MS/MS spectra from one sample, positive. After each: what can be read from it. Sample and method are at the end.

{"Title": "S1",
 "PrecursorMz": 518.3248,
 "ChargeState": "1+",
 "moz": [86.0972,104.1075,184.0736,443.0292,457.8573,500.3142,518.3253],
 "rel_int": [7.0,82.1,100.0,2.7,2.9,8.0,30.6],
 "label": ["C5H12N+","C5H14NO+","C5H15NO4P+","","","C26H47NO6P+","C26H49NO7P+ (precursor)"]}
-> Lipid: LPC 18:3 (C26H48NO7P, [M+H]+). It comes off at 7.6 min.

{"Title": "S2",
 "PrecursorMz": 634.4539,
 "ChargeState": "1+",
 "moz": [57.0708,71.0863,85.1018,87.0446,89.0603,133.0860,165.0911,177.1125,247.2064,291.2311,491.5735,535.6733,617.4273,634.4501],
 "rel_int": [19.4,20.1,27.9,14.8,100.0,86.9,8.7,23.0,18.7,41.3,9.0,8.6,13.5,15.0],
 "label": ["C4H9+","C5H11+","C6H13+","C4H7O2+","C4H9O2+","C6H13O3+","C10H13O2+","C8H17O4+","C17H27O+","C19H31O2+","","","C33H61O10+","C33H64NO10+ (precursor)"]}
-> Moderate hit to Nonoxynol-9, CCCCCCCCCc1ccc(OCCOCCOCCOCCOCCOCCOCCOCCOCCO)cc1; C33H60O10 as [M+NH4]+. The formula is firmer than the structure. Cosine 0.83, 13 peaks. It comes off at 6.5 min.

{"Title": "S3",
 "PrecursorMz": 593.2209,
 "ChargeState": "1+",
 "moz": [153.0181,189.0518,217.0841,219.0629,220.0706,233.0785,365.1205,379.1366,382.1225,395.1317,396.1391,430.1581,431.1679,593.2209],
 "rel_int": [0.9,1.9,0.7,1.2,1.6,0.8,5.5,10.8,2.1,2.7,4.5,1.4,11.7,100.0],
 "label": ["C7H5O4+","C9H10NaO3+","C11H14NaO3+","C10H12NaO4+","C10H13NaO4+•","C11H14NaO4+","C16H22NaO8+","C17H24NaO8+","C16H23NaO9+•","C17H24NaO9+","C17H25NaO9+•","C21H27NaO8+•","C21H28NaO8+","C27H38NaO13+ (precursor)"]}
-> Ion C27H38NaO13+, likely [M+Na]+ of C27H38O13; structure open. It comes off at 4.5 min.

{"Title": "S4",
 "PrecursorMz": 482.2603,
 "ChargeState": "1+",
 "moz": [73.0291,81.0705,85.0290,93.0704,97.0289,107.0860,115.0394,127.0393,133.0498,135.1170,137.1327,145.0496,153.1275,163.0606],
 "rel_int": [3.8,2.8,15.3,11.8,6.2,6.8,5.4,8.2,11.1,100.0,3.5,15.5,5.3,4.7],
 "label": ["","","C4H5O2+","C7H9+","C5H5O2+","C8H11+","C5H7O3+","C6H7O3+","C5H9O4+","C10H15+","","C6H9O4+","C10H17O+","C6H11O5+"]}
-> Ion C21H40NO11+, likely [M+NH4]+ of C21H36O11; structure open. Class: Prenol lipids. It comes off at 4.1 min.

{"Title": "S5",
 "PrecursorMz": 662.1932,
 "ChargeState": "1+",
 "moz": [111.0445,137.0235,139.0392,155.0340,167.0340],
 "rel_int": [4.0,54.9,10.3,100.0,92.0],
 "label": ["","C7H5O3+","C7H7O3+","C7H7O4+","C8H7O4+"]}
-> Ion C27H36NO18+, likely [M+NH4]+ of C27H32O18; structure open. It comes off at 3.7 min.

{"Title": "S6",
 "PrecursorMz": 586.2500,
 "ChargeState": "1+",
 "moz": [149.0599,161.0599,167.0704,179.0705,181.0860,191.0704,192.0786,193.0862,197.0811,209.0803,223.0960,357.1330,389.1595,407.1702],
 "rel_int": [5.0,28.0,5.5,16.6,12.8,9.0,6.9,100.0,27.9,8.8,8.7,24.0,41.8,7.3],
 "label": ["C9H9O2+","C10H9O2+","C9H11O3+","C10H11O3+","C10H13O3+","C11H11O3+","","C11H13O3+","C10H13O4+","C11H13O4+","C12H15O4+","","C21H25O7+","C21H27O8+"]}
-> Ion C27H40NO13+, likely [M+NH4]+ of C27H36O13; structure open. It comes off at 4.6 min.

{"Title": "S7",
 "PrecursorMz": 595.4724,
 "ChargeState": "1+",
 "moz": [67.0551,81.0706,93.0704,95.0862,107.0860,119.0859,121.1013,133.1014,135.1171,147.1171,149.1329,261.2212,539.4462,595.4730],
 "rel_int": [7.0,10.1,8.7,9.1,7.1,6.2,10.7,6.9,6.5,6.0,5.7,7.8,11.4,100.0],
 "label": ["C5H7+","C6H9+","C7H9+","C7H11+","C8H11+","C9H11+","C9H13+","C10H13+","C10H15+","C11H15+","C11H17+","C18H29O+","C36H59O3+","C39H63O4+ (precursor)"]}
-> Ion formula C39H63O4+; adduct and structure open. It comes off at 7.7 min.

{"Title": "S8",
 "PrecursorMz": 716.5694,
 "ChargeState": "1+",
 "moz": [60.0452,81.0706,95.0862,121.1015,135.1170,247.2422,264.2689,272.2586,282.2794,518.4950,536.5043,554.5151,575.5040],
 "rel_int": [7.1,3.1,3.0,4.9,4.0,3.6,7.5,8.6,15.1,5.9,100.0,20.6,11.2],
 "label": ["","","","","","C18H31+","C18H34N+","C16H34NO2+","C18H36NO+","C34H64NO2+","C34H66NO3+","",""]}
-> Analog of HexCer 34:0;O4; mass difference -18.0106, -H2O. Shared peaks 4, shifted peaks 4. Ion formula C40H78NO9+. The link is tentative. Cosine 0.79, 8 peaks. It comes off at 7.9 min.

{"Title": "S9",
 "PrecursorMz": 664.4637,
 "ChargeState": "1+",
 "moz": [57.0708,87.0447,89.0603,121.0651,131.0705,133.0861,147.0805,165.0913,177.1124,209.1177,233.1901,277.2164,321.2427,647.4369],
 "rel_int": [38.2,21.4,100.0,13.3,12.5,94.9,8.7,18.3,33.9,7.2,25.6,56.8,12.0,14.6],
 "label": ["C4H9+","C4H7O2+","C4H9O2+","C8H9O+","C6H11O3+","C6H13O3+","C10H11O+","C10H13O2+","C8H17O4+","C12H17O3+","","C18H29O2+","C20H33O3+","C34H63O11+"]}
-> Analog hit: Nonoxynol-9 | CCCCCCCCCc1ccc(OCCOCCOCCOCCOCCOCCOCCOCCOCCO)cc1 | [M+NH4]+ | delta +30.0106 | +CH2O. (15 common, 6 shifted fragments) Likely C34H62O11, observed as [M+NH4]+. The scaffold is a hypothesis. It comes off at 8.1 min.

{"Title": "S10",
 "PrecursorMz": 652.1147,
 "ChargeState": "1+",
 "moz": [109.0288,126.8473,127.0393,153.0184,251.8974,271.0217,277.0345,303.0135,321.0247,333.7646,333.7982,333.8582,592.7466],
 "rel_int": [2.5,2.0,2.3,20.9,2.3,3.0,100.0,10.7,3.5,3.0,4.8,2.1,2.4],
 "label": ["","","","C7H5O4+","","","C13H9O7+","","","","","",""]}
-> Ion C27H26NO18+, likely [M+NH4]+ of C27H22O18; structure open. Class: Tannins. It comes off at 2.7 min.
Candidates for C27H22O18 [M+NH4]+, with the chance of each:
  Strictinin, O=C(OC1OC2COC(=O)c3cc(O)c(O)c(O)c3-c3c(cc(O)c(O)c3O)C(=O)OC2C(O)C1O)c1cc(O)c(O)c(O)c1 (10%)
  sanguiin h4, O=C(OC1OC(CO)C(O)C2OC(=O)c3cc(O)c(O)c(O)c3-c3c(cc(O)c(O)c3O)C(=O)OC12)c1cc(O)c(O)c(O)c1 (5%)
  O=C(OC1C(O)OC2COC(=O)c3cc(O)c(O)c(O)c3-c3c(cc(O)c(O)c3O)C(=O)OC2C1O)c1cc(O)c(O)c(O)c1 (4%)
  Hippomannin A, O=CC(OC(=O)c1cc(O)c(O)c(O)c1)C(O)C1OC(=O)c2cc(O)c(O)c(O)c2-c2c(cc(O)c(O)c2O)C(=O)OCC1O (4%)
  something else (77%)

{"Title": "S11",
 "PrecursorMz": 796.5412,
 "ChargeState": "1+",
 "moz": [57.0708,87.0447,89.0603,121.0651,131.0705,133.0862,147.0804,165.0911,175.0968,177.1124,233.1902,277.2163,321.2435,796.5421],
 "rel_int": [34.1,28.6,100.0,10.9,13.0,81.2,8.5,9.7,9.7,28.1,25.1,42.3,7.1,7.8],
 "label": ["C4H9+","C4H7O2+","C4H9O2+","C8H9O+","C6H11O3+","C6H13O3+","C10H11O+","C10H13O2+","C8H15O4+","C8H17O4+","C16H25O+","C18H29O2+","C20H33O3+","C40H78NO14+ (precursor)"]}
-> Ion C40H78NO14+, likely [M+NH4]+ of C40H74O14; structure open. Class: Benzene and substituted derivatives. It comes off at 8.1 min.
Candidates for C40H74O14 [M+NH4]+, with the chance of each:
  Triton X-100.13, CC(C)(C)CC(C)(C)c1ccc(OCCOCCOCCOCCOCCOCCOCCOCCOCCOCCOCCOCCOCCO)cc1 (48%)
  CCCCCCCCc1ccc(OCCOCCOCCOCCOCCOCCOCCOCCOCCOCCOCCOCCOCCO)cc1 (15%)
  something else (37%)

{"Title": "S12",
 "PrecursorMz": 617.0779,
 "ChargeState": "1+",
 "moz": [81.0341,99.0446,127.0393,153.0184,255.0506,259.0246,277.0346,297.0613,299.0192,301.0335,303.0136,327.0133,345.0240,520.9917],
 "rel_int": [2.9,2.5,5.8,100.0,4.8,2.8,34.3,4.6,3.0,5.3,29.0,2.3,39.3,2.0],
 "label": ["","","C6H7O3+","C7H5O4+","C11H11O7+","","C13H9O7+","C13H13O8+","","C15H9O7+","","","C16H9O9+",""]}
-> Ion C27H21O17+, likely [M+H]+ of C27H20O17; structure open. Class: Tannins. It comes off at 2.0 min.

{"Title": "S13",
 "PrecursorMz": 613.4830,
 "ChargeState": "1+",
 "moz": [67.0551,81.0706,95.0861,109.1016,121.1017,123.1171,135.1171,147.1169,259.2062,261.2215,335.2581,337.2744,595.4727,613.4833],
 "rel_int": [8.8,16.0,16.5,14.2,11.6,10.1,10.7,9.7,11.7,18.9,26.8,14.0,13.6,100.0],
 "label": ["C5H7+","C6H9+","C7H11+","C8H13+","C9H13+","C9H15+","C10H15+","C11H15+","C18H27O+","C18H29O+","C21H35O3+","C21H37O3+","C39H63O4+","C39H65O5+ (precursor)"]}
-> Ion C39H65O5+, likely [M+H]+ of C39H64O5; structure open. Class: Glycerolipids. It comes off at 7.5 min.

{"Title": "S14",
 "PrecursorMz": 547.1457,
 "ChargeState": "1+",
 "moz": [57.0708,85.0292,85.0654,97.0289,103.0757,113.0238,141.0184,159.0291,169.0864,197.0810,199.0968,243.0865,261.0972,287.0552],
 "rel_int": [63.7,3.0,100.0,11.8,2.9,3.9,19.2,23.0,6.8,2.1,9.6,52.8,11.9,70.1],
 "label": ["C4H9+","","C5H9O+","C5H5O2+","","","C6H5O4+","C6H7O5+","C9H13O3+","","C10H15O4+","C11H15O6+","C11H17O7+","C15H11O6+"]}
-> Ion formula C26H27O13+; adduct and structure open. Class: Flavonoids. It comes off at 6.5 min.

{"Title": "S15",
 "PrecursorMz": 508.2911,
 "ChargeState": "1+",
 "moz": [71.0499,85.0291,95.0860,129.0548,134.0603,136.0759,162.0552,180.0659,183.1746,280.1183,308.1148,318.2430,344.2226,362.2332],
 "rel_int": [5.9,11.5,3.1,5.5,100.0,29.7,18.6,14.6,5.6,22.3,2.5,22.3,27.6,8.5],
 "label": ["C4H7O+","C4H5O2+","","C6H9O3+","C8H8NO+","C8H10NO+","C9H8NO2+","C9H10NO3+","C12H23O+","C14H18NO5+","","C20H32NO2+","C21H30NO3+","C21H32NO4+"]}
-> Ion C27H42NO8+, likely [M+H]+ of C27H41NO8; structure open. It comes off at 7.7 min.
Candidates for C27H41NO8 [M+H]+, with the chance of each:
  CCCCCCCCCCCC(=O)NC(=Cc1ccc(OC2OC(C)C(O)C(O)C2O)cc1)C(=O)O (in silico) (19%)
  something else (81%)

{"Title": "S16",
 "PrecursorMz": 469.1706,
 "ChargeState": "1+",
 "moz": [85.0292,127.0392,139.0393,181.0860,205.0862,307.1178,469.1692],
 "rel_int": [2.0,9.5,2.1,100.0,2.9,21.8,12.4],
 "label": ["","C6H7O3+","","C10H13O3+","","C16H19O6+","C22H29O11+ (precursor)"]}
-> Ion C22H29O11+, likely [M+H]+ of C22H28O11; structure open. It comes off at 3.9 min.

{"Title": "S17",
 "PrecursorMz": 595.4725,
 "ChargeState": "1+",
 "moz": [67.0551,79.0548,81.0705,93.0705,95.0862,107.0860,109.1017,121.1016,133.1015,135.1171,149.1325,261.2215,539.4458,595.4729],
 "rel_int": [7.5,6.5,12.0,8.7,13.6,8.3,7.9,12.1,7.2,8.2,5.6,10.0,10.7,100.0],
 "label": ["C5H7+","C6H7+","C6H9+","C7H9+","C7H11+","C8H11+","C8H13+","C9H13+","C10H13+","C10H15+","C11H17+","C18H29O+","C36H59O3+","C39H63O4+ (precursor)"]}
-> Ion formula C39H63O4+; adduct and structure open. It comes off at 8.3 min.

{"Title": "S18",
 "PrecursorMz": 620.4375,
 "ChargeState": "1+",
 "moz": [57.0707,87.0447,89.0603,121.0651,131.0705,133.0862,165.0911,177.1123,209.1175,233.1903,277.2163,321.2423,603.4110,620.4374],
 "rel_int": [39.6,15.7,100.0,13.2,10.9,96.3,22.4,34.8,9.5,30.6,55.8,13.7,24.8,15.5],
 "label": ["C4H9+","C4H7O2+","C4H9O2+","C8H9O+","C6H11O3+","C6H13O3+","C10H13O2+","C8H17O4+","C12H17O3+","C16H25O+","C18H29O2+","C20H33O3+","C32H59O10+","C32H62NO10+ (precursor)"]}
-> Level 3: related to the [M+NH4]+ ion of Nonoxynol-9, CCCCCCCCCc1ccc(OCCOCCOCCOCCOCCOCCOCCOCCOCCO)cc1, with -CH2 (-14.0157 Da). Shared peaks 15, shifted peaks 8. Likely C32H58O10, observed as [M+NH4]+. Most simply one CH2 fewer (demethylated form or lower homolog), position undetermined. The scaffold is a hypothesis. It comes off at 8.2 min.

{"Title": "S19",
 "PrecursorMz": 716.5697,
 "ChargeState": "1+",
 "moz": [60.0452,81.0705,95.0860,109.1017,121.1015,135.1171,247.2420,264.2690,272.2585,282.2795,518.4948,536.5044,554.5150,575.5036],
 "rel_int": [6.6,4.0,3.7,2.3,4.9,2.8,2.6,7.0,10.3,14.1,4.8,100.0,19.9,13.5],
 "label": ["","","","","","","C18H31+","C18H34N+","C16H34NO2+","C18H36NO+","C34H64NO2+","C34H66NO3+","",""]}
-> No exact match. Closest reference: HexCer 34:0;O4 ([M+H]+ 734.5777), shifted by -18.0106 (-H2O). 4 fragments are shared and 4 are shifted. That gives C40H78NO9+. The scaffold is a hypothesis. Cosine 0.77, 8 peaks. It comes off at 8.4 min.

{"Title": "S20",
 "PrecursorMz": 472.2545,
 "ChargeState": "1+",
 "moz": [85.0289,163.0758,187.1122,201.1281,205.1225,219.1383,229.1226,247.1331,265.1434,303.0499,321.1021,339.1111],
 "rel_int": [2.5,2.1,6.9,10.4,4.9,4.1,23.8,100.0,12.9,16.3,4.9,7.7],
 "label": ["","","C13H15O+","C14H17O+","C13H17O2+","C14H19O2+","C15H17O2+","C15H19O3+","C15H21O4+","","",""]}
-> Ion C23H38NO9+, likely [M+NH4]+ of C23H34O9; structure open. Class: Prenol lipids. It comes off at 4.6 min.

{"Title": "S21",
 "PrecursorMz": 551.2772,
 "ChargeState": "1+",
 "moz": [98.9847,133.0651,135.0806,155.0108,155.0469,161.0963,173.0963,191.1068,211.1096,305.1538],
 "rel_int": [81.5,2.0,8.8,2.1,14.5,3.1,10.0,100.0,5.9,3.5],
 "label": ["H4O4P+","","C9H11O+","","C4H12O4P+","","C12H13O+","C12H15O2+","C8H20O4P+",""]}
-> Ion C29H44O8P+, likely [M+H]+ of C29H43O8P; structure open. It comes off at 8.1 min.
Candidates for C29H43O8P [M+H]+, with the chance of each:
  CCCCOP(=O)(OCCCC)OCC(O)COc1ccc(C(C)(C)c2ccc(OCC3CO3)cc2)cc1 (in silico) (20%)
  something else (80%)

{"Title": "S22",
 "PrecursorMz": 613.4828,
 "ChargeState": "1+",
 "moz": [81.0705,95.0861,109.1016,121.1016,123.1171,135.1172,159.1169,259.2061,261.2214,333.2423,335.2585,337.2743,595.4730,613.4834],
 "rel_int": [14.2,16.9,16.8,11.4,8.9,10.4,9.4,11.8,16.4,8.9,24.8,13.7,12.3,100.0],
 "label": ["C6H9+","C7H11+","C8H13+","C9H13+","C9H15+","C10H15+","C12H15+","C18H27O+","C18H29O+","C21H33O3+","C21H35O3+","C21H37O3+","C39H63O4+","C39H65O5+ (precursor)"]}
-> Ion formula C39H65O5+; adduct and structure open. Class: Glycerolipids. It comes off at 8.4 min.

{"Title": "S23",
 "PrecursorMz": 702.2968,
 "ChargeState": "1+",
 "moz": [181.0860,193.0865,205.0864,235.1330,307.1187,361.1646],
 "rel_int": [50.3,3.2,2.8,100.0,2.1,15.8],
 "label": ["C10H13O3+","","","C14H19O3+","","C20H25O6+"]}
-> Ion C32H48NO16+, likely [M+NH4]+ of C32H44O16; structure open. It comes off at 4.5 min.

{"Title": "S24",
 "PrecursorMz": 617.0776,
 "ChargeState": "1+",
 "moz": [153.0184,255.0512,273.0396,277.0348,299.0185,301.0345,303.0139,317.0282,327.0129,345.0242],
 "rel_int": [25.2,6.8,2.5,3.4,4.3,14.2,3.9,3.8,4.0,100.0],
 "label": ["C7H5O4+","C11H11O7+","","","","C15H9O7+","","","","C16H9O9+"]}
-> Ion C27H21O17+, likely [M+H]+ of C27H20O17; structure open. Class: Tannins. It comes off at 3.8 min.

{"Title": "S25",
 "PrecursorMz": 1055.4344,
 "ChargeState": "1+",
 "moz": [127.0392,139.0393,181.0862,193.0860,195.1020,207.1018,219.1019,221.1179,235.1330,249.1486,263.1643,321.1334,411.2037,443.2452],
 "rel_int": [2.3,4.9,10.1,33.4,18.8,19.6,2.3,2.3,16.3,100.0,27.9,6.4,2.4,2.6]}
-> Unknown. It comes off at 5.4 min.

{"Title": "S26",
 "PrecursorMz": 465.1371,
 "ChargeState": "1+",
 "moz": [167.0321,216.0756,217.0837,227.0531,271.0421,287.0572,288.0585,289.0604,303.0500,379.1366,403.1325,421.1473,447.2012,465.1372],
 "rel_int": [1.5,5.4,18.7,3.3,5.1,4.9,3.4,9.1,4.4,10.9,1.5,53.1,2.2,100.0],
 "label": ["","C11H13NaO3+•","C11H14NaO3+","C8H12NaO6+","C9H12NaO8+","","","","","C17H24NaO8+","","C19H26NaO9+","","C20H26NaO11+ (precursor)"]}
-> Ion C20H26NaO11+, likely [M+Na]+ of C20H26O11; structure open. It comes off at 5.4 min.
Candidates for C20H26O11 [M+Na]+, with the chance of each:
  CC=Cc1cc(OC)c(OC2OC(COC(=O)CC(=O)O)C(O)C(O)C2O)c(OC)c1 (in silico) (18%)
  something else (82%)

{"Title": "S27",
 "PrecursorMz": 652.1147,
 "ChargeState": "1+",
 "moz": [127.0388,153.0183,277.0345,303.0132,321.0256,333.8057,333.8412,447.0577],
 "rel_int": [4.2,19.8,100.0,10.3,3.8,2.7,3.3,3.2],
 "label": ["C6H7O3+","C7H5O4+","C13H9O7+","","","","",""]}
-> Ion C27H26NO18+, likely [M+NH4]+ of C27H22O18; structure open. Class: Tannins. It comes off at 2.0 min.
Candidates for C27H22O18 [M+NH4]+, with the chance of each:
  Strictinin, O=C(OC1OC2COC(=O)c3cc(O)c(O)c(O)c3-c3c(cc(O)c(O)c3O)C(=O)OC2C(O)C1O)c1cc(O)c(O)c(O)c1 (10%)
  sanguiin h4, O=C(OC1OC(CO)C(O)C2OC(=O)c3cc(O)c(O)c(O)c3-c3c(cc(O)c(O)c3O)C(=O)OC12)c1cc(O)c(O)c(O)c1 (5%)
  O=C(OC1C(O)OC2COC(=O)c3cc(O)c(O)c(O)c3-c3c(cc(O)c(O)c3O)C(=O)OC2C1O)c1cc(O)c(O)c(O)c1 (4%)
  Hippomannin A, O=CC(OC(=O)c1cc(O)c(O)c(O)c1)C(O)C1OC(=O)c2cc(O)c(O)c(O)c2-c2c(cc(O)c(O)c2O)C(=O)OCC1O (4%)
  something else (77%)

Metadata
Organism or sample type: Melaleuca alternifolia
Mass spectrometer: Orbitrap Fusion
Material: leaf
Setting: botanical garden, adult live plants
Project: UM Matthaei botanical garden & Herbarium
Repository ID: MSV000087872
